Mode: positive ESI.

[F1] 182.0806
77.0388/4.6% C6H5+ phenyl, 91.0539/100.0% C7H7+ benzyl/tropylium, 92.0571/6.4%, 95.0487/37.4% C6H7O+ (piece *c1ccc(O)cc1), 96.0511/2.1%, 103.0535/3.8% C8H7+,
105.0431/2.6%, 107.0484/15.5% C7H7O+ hydroxybenzyl, 109.0643/3.4% C7H9O+ (piece *Cc1ccc(O)cc1), 117.0571/2.3%, 118.0645/5.8% C8H8N+, 119.0485/61.9% C8H7O+,
120.0518/5.0%, 123.0433/46.8% C7H7O2+, 124.0465/4.1%, 136.0749/56.7% C8H10NO+ tyrosine immonium, 137.0784/5.7%, 147.0428/7.1% C9H7O2+
Call: Level 2: Tyrosine | C9H11NO3 | [M+H]+ | NC(Cc1ccc(O)cc1)C(=O)O No standard was run, so an isomer is possible. Belongs to Carboxylic acids and derivatives. Elutes at 22 s.

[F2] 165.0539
77.0390/30.0% C6H5+, 80.9676/2.2%, 83.0611/4.6%, 84.9597/8.0%, 91.0540/42.9% C7H7+, 94.0409/2.3%,
95.0487/100.0% C6H7O+, 96.0508/3.8%, 98.9751/16.0%, 103.0532/7.6% C8H7+, 105.0425/15.0%, 106.0624/2.6%,
107.0484/7.4% C7H7O+, 110.0702/9.8%, 110.9753/4.2%, 118.0433/2.5%, 119.0483/37.7% C8H7O+, 120.0548/4.2%,
121.0742/2.3%, 123.0429/37.3% C7H7O2+, 124.0463/4.5%, 124.9929/2.5%, 128.9852/4.3%, 133.0750/3.9%,
136.0738/4.4%, 152.9846/9.9%
Call: Ion formula C9H9O3+; adduct and structure open. (p = 1.00). Elutes at 24 s.

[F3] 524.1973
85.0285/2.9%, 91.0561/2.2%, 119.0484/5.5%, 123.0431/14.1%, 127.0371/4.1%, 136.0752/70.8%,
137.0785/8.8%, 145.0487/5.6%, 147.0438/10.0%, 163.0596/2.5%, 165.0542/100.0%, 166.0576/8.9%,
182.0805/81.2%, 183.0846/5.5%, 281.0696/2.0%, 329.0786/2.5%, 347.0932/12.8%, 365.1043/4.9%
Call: Unknown. Elutes at 24 s.

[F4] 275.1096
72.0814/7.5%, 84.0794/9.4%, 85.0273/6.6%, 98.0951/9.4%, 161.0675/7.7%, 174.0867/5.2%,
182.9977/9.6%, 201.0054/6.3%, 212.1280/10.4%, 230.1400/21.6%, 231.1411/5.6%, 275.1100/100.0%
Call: No annotation. Elutes at 31 s.

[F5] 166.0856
77.0384/5.3%, 79.0542/3.1% C6H7+ (piece *c1ccccc1), 91.0542/7.2% C7H7+ benzyl/tropylium, 93.0695/7.5% C7H9+ (piece *Cc1ccccc1), 103.0536/81.9% C8H7+, 104.0572/6.9%,
119.0720/2.0%, 120.0802/100.0% C8H10N+ phenylalanine immonium, 121.0834/10.2%
Call: Phenylalanine, C9H11NO2, [M+H]+, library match (level 2). SMILES NC(Cc1ccccc1)C(=O)O Isomers are not excluded. Compound class: Organic acids and derivatives > Carboxylic acids and derivatives. Elutes at 41 s.

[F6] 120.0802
77.0384/37.3% C6H5+, 78.0431/2.3%, 81.0337/2.9%, 91.0542/46.6% C7H7+, 92.0571/6.2%, 93.0571/2.2%,
93.0691/2.9%, 95.0486/8.7%, 102.0463/10.1% C8H6+•, 103.0536/100.0% C8H7+, 104.0567/9.1%, 105.0443/15.8%,
117.0573/3.2%, 118.0635/10.7%, 120.0806/18.2% C8H10N+ precursor
Call: Ion formula C8H10N+; adduct and structure open. Possibly formed in the source. (p = 1.00). Elutes at 43 s.

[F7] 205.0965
91.0534/8.1% C7H7+, 115.0539/20.6% C9H7+, 116.0554/2.7%, 117.0574/14.9% C8H7N+•, 118.0647/100.0% C8H8N+ (piece *c1c[nH]c2ccccc12), 119.0677/7.1%,
130.0641/17.3% C9H8N+ indolylmethyl (quinolinium), 132.0803/31.5% C9H10N+ (piece *Cc1c[nH]c2ccccc12), 133.0841/2.6%, 142.0644/24.4% C10H8N+, 143.0720/46.3% C10H9N+•, 144.0800/42.2% C10H10N+,
145.0824/2.6%, 146.0593/96.8% C9H8NO+, 147.0625/6.9%, 155.0592/3.0%, 159.0910/15.3% C10H11N2+ tryptophan immonium, 160.0750/2.4%,
170.0589/17.7% C11H8NO+, 188.0697/15.6% C11H10NO2+
Call: [M+H]+ of Tryptophan (C11H12N2O2); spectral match. NC(Cc1c[nH]c2ccccc12)C(=O)O. Elutes at 94 s.

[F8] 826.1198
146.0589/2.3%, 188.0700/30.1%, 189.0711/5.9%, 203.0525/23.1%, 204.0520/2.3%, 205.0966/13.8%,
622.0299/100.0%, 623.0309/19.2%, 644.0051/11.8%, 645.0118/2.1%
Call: Not annotated. Elutes at 96 s.

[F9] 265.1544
89.0384/7.2% C7H5+, 117.0330/30.9% C8H5O+, 118.0369/2.3%, 131.0026/4.0%, 145.0275/100.0% C9H5O2+, 146.0312/11.3%,
149.0588/19.9% C9H9O2+ (piece *C=Cc1ccc(O)c(OC)c1), 150.0609/2.2%, 177.0537/95.8% C10H9O3+ feruloyl acylium, 178.0573/7.2%
Call: [M+H]+, C14H20N2O3, Oc1ccc(C=CC(=O)NCCCCN)cc1OC, Feruloylputrescine [level 2]. Belongs to Phenylpropanoids and polyketides / Cinnamic acids and derivatives. Elutes at 143 s.

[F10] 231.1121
115.0523/2.5%, 117.0586/2.5%, 118.0642/5.0% C8H8N+, 130.0639/16.6% C9H8N+ indolylmethyl (quinolinium), 131.0681/2.2%, 141.0697/2.4%,
142.0653/4.3% C10H8N+, 143.0723/44.5% C10H9N+•, 144.0782/13.5%, 146.0596/7.9% C9H8NO+, 154.0647/13.5% C11H8N+, 155.0693/2.2%,
156.0806/12.2% C11H10N+, 157.0870/12.2% C11H11N+•, 158.0954/100.0% C11H12N+, 159.0986/12.1%, 167.0733/3.2%, 168.0795/29.4% C12H10N+,
169.0858/5.4%, 170.0939/4.3%, 172.0732/4.1%, 188.0703/2.7% C11H10NO2+, 196.0717/2.8%, 214.0862/2.1% C13H12NO2+
Call: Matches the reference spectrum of Tetrahydroharman-3-carboxylic acid. Formula C13H14N2O2, ion [M+H]+, structure CC1NC(C(=O)O)Cc2c1[nH]c1ccccc21. Regioisomers cannot be ruled out by MS2. Belongs to Alkaloids and derivatives > Harmala alkaloids. Elutes at 179 s.

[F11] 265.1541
72.0806/10.3% C4H10N+ (piece *CCCCN), 89.0383/4.9% C7H5+, 103.0543/2.2% C8H7+, 117.0327/30.5% C8H5O+, 118.0359/3.1%, 120.0803/22.3%,
134.0353/3.8%, 145.0277/100.0% C9H5O2+, 146.0308/9.0%, 149.0589/21.3% C9H9O2+ (piece *C=Cc1ccc(O)c(OC)c1), 166.0858/3.0%, 177.0537/95.0% C10H9O3+ feruloyl acylium,
178.0568/9.5%
Call: Neutral formula C14H20N2O3 ([M+H]+); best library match Feruloylputrescine, SMILES COc1cc(C=CC(=O)NCCCCN)ccc1O. (Phenylpropanoids and polyketides / Cinnamic acids and derivatives). Elutes at 192 s.

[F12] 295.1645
91.0541/14.6% C7H7+, 119.0485/18.8% C8H7O+, 136.0749/100.0% C8H10NO+, 137.0780/7.4%
Call: H-Tyr-Leu-OH, CC(C)CC(NC(=O)C(N)Cc1ccc(O)cc1)C(=O)O or a close isomer (C15H22N2O4, [M+H]+). (p = 0.95). Elutes at 193 s.
Chance of each structure for C15H22N2O4 [M+H]+: H-Tyr-Leu-OH, CC(C)CC(NC(=O)C(N)Cc1ccc(O)cc1)C(=O)O (41%); H-Tyr-Ile-OH, CCC(C)C(NC(=O)C(N)Cc1ccc(O)cc1)C(=O)O (9%); something else (50%)

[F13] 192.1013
89.0396/2.6%, 106.0642/7.8% C7H8N+, 107.0485/2.9% C7H7O+, 107.0721/14.0% C7H9N+•, 108.0808/17.4% C7H10N+, 109.0840/2.2%,
117.0332/3.3% C8H5O+, 118.0410/2.1%, 120.0799/3.7% C8H10N+, 122.0593/7.1% C7H8NO+, 132.0800/3.5% C9H10N+, 134.0356/2.6%,
134.0594/33.4% C8H8NO+, 135.0432/4.7% C8H7O2+, 135.0615/2.0%, 139.0623/3.1%, 145.0253/1.8%, 148.0732/2.5%,
149.0593/3.2% C9H9O2+, 149.0828/8.8% C9H11NO+•, 150.0910/41.3% C9H12NO+, 151.0926/1.7%, 164.0692/3.8% C9H10NO2+, 174.0905/6.6% C11H12NO+,
177.0536/3.0%, 181.0731/15.1%, 182.0756/1.7%, 192.1010/100.0% C11H14NO2+ precursor
Call: Ion formula C11H14NO2+; adduct and structure open. (p = 1.00). Elutes at 206 s.

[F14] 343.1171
135.0444/2.3% C8H7O2+, 150.0298/3.2%, 153.0172/3.5% C7H5O4+, 253.0837/3.8% C16H13O3+, 254.0925/3.6%, 280.0727/2.3%,
281.0806/12.2% C17H13O4+, 282.0877/39.3% C17H14O4+•, 283.0914/6.9%, 284.0661/2.8%, 285.0755/16.3% C16H13O5+, 286.0789/3.0%,
297.0755/20.1% C17H13O5+, 298.0817/2.7%, 299.0914/32.7% C17H15O5+, 300.0948/5.4%, 309.0751/15.3% C18H13O5+, 310.0828/17.0% C18H14O5+•,
311.0541/3.1%, 311.0896/11.1% C18H15O5+, 312.0980/2.7%, 313.0700/100.0% C17H13O6+, 314.0740/18.6%, 315.0767/2.8%,
327.0863/26.0% C18H15O6+, 328.0932/22.5% C18H16O6+•, 329.0965/3.8%, 343.1170/72.3% C19H19O6+ precursor
Call: [M+H]+ of Scutellarein tetramethyl ether (C19H18O6); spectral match. COc1ccc(-c2cc(=O)c3c(OC)c(OC)c(OC)cc3o2)cc1. Elutes at 356 s.

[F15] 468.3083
86.0971/4.4%, 104.1066/20.1% C5H14NO+, 124.9991/7.4% C2H6O4P+, 166.0619/2.7%, 184.0727/100.0% C5H15NO4P+, 185.0759/6.6%,
285.2414/4.9% C17H33O3+, 450.2965/4.3% C22H45NO6P+, 468.3096/10.0% C22H47NO7P+ precursor
Call: LPC 14:0, C22H46NO7P, [M+H]+; lysophosphatidylcholine by its class-specific fragments. Branching and the place of the chain on the backbone are not determined. Elutes at 390 s.

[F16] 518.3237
86.0959/6.5% C5H12N+, 104.1066/27.3% C5H14NO+, 124.9995/7.5% C2H6O4P+, 184.0726/100.0% C5H15NO4P+, 185.0764/6.5%, 258.1101/2.2%,
335.2570/2.1%, 500.3171/4.0%, 518.3228/14.3% C26H49NO7P+ precursor
Call: Lipid: LPC 18:3 (C26H48NO7P, [M+H]+). The chain is known only by its carbons and double bonds. Elutes at 397 s.

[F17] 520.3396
86.0962/4.5% C5H12N+, 104.1066/22.8% C5H14NO+, 124.9992/6.2% C2H6O4P+, 184.0727/100.0% C5H15NO4P+, 185.0759/6.3%, 258.1096/2.4%,
337.2734/2.7%, 502.3289/4.8% C26H49NO6P+, 520.3395/17.9% C26H51NO7P+ precursor
Call: Lipid: LPC 18:2 (C26H50NO7P, [M+H]+). Double-bond position and branching are not determined. Elutes at 413 s.

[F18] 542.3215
86.0965/3.9%, 104.1067/30.7% C5H14NO+, 146.9811/18.6% C2H5NaO4P+, 184.0729/8.4%, 337.2736/11.3% C21H37O3+, 338.2771/2.7%,
439.2215/2.5%, 483.2482/100.0% C23H41NaO7P+, 484.2518/25.8%, 485.2528/4.8%, 502.3294/2.2%, 542.3217/16.4% C26H50NNaO7P+ precursor
Call: Likely formula C26H50NO7P ([M+Na]+, ion C26H50NNaO7P+). Class: Glycerophospholipids. (p = 0.99). Elutes at 413 s.

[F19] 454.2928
95.0852/2.0%, 98.9835/2.5%, 155.0102/5.0% C3H8O5P+, 239.2363/3.1%, 282.2788/17.2% C18H36NO+, 283.2825/3.6%,
313.2732/100.0% C19H37O3+, 314.2764/24.4%, 315.2798/2.9%
Call: lysophosphatidylethanolamine; LPE 16:0; C21H44NO7P; [M+H]+. Elutes at 423 s.

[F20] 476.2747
120.9656/7.6%, 136.9306/2.1%, 176.9915/2.4% C3H7NaO5P+, 195.0020/11.6% C3H9NaO6P+, 308.9448/2.3%, 313.2736/43.7% C19H37O3+,
314.2762/9.4%, 315.2796/2.0%, 353.2647/6.9% C19H38NaO4+, 415.2234/14.0%, 416.2212/2.4%, 431.1893/3.2%,
433.2324/100.0% C19H39NaO7P+, 434.2356/26.6%, 435.2365/3.7%, 449.1990/4.3%, 476.2732/6.5% C21H44NNaO7P+ precursor
Call: LPE 16:0, C21H44NO7P, [M+Na]+ (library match). Branching and the place of the chain on the backbone are not determined. Class: lysophosphatidylethanolamine. Elutes at 423 s.

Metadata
Source given for the study: food metagenome
Mass spectrometer: maXis
Preparation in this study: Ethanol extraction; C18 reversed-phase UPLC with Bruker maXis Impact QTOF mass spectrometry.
Method: C18 RP-UPLC, Bruker maXis Impact QTOF
Extract: ethanol
Material: food
Title: ONR - Human Diet - QTOF
